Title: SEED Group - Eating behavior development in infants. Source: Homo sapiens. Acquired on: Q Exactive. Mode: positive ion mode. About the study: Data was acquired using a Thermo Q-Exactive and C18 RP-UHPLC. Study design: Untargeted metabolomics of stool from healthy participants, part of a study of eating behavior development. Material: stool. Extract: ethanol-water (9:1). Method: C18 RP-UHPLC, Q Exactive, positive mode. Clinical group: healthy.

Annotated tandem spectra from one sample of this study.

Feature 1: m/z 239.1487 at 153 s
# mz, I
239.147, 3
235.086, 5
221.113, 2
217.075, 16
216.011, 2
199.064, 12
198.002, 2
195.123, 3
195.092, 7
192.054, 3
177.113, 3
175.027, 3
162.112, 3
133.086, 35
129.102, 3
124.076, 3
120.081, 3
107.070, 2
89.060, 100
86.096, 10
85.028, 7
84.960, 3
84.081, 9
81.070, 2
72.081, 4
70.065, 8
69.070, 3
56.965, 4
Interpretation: Fragment formulas: 89.060 C4H9O2+, 85.028 C4H5O2+. The ion is C10H23O6+. Class: Organooxygen compounds. Possibly formed in the source. Confidence 1.00.

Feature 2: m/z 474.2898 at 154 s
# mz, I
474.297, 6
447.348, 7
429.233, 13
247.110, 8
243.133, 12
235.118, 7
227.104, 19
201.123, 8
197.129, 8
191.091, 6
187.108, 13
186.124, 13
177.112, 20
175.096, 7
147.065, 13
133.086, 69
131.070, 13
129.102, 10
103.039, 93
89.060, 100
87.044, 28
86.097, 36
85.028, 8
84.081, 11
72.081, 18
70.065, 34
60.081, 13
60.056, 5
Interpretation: Assigned ions: 177.112 C8H17O4+, 103.039 C4H7O3+, 89.060 C4H9O2+, 87.044 C4H7O2+. The ion is C20H44NO11+. Confidence 0.96.

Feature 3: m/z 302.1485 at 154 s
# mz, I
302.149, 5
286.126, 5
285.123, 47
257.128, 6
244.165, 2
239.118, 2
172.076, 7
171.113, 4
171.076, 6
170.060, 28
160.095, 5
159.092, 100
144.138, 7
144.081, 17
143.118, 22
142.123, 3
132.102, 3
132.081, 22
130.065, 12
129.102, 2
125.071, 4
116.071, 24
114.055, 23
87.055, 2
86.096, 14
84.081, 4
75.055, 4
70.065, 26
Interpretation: Formula C16H19N3O3, ion [M+H]+. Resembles trp-pro (NC(Cc1c[nH]c2ccccc12)C(=O)N1CCCC1C(=O)O) but not peak for peak; possibly an isomer. Belongs to Carboxylic acids and derivatives.

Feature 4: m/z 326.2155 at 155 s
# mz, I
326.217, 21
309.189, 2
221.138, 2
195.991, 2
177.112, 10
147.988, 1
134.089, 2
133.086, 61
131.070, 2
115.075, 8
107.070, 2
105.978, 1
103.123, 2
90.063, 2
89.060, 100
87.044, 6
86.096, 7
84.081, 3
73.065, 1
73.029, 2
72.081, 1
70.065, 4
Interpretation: Likely formula C14H28O7 ([M+NH4]+, ion C14H32NO7+). Confidence 0.92.
Structure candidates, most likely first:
45% 21-Crown-7, C1COCCOCCOCCOCCOCCOCCO1 as [M+NH4]+
12% C=COCCOCCOCCOCCOCCOCCO as [M+NH4]+
7% 2-methyl-1,3,6,9,12,15,18-heptaoxacycloicosane, CC1OCCOCCOCCOCCOCCOCCO1 as [M+NH4]+
3% NCCOCCOCCOCCOCCOCCOCCO as [M+H]+
33% none of these

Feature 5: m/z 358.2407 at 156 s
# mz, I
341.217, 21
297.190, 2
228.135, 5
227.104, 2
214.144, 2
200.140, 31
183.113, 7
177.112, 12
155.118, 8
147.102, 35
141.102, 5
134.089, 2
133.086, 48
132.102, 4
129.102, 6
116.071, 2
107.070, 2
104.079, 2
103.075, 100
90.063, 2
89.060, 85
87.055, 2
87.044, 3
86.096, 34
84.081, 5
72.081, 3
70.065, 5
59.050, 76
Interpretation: The ion is C15H36NO8+. Class: Organooxygen compounds. Confidence 0.99.

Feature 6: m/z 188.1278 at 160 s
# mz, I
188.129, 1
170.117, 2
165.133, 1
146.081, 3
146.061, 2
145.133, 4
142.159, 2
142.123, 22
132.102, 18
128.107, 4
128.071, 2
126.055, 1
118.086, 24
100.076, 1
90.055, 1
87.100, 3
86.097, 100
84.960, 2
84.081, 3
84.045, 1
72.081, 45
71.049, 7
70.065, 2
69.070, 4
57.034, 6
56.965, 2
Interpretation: Likely formula C9H17NO3 ([M+H]+, ion C9H18NO3+). Confidence 0.98.

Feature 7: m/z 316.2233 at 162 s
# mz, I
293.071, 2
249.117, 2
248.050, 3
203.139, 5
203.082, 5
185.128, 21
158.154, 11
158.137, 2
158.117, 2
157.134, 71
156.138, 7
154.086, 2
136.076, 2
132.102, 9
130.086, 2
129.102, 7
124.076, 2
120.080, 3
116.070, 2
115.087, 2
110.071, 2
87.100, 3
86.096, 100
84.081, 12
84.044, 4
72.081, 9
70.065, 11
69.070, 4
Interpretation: Peaks explained: 185.128 C9H17N2O2+, 157.134 C8H17N2O+, 86.096 C5H12N+, 84.081 C5H10N+. Likely formula C15H29N3O4 ([M+H]+, ion C15H30N3O4+). Confidence 0.96.
Structure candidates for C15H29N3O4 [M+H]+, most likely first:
8% Ala-Ile-Ile, CCC(C)C(NC(=O)C(NC(=O)C(C)N)C(C)CC)C(=O)O
6% Ala-Ile-Leu, CCC(C)C(NC(=O)C(C)N)C(=O)NC(CC(C)C)C(=O)O
5% Ala-Leu-Ile, CCC(C)C(NC(=O)C(CC(C)C)NC(=O)C(C)N)C(=O)O
3% Ala-Leu-Leu, CC(C)CC(NC(=O)C(CC(C)C)NC(=O)C(C)N)C(=O)O
78% none of these

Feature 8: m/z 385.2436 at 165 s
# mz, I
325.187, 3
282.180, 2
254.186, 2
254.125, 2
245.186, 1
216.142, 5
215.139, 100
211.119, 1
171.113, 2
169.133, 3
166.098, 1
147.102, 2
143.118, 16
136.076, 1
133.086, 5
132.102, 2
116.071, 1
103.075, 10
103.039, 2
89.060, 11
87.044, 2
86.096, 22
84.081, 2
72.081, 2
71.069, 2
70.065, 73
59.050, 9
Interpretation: Peaks explained: 215.139 C10H19N2O3+, 70.065 C4H8N+. Likely formula C18H32N4O5 ([M+H]+, ion C18H33N4O5+). Confidence 0.97.
Structure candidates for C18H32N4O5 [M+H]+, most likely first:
13% CCC(C)C(NC(=O)CN)C(=O)N1CCCC1C(=O)NC(C(=O)O)C(C)C (in silico)
5% CC(C)CC(NC(=O)CN)C(=O)N1CCCC1C(=O)NC(C(=O)O)C(C)C (in silico)
82% none of these
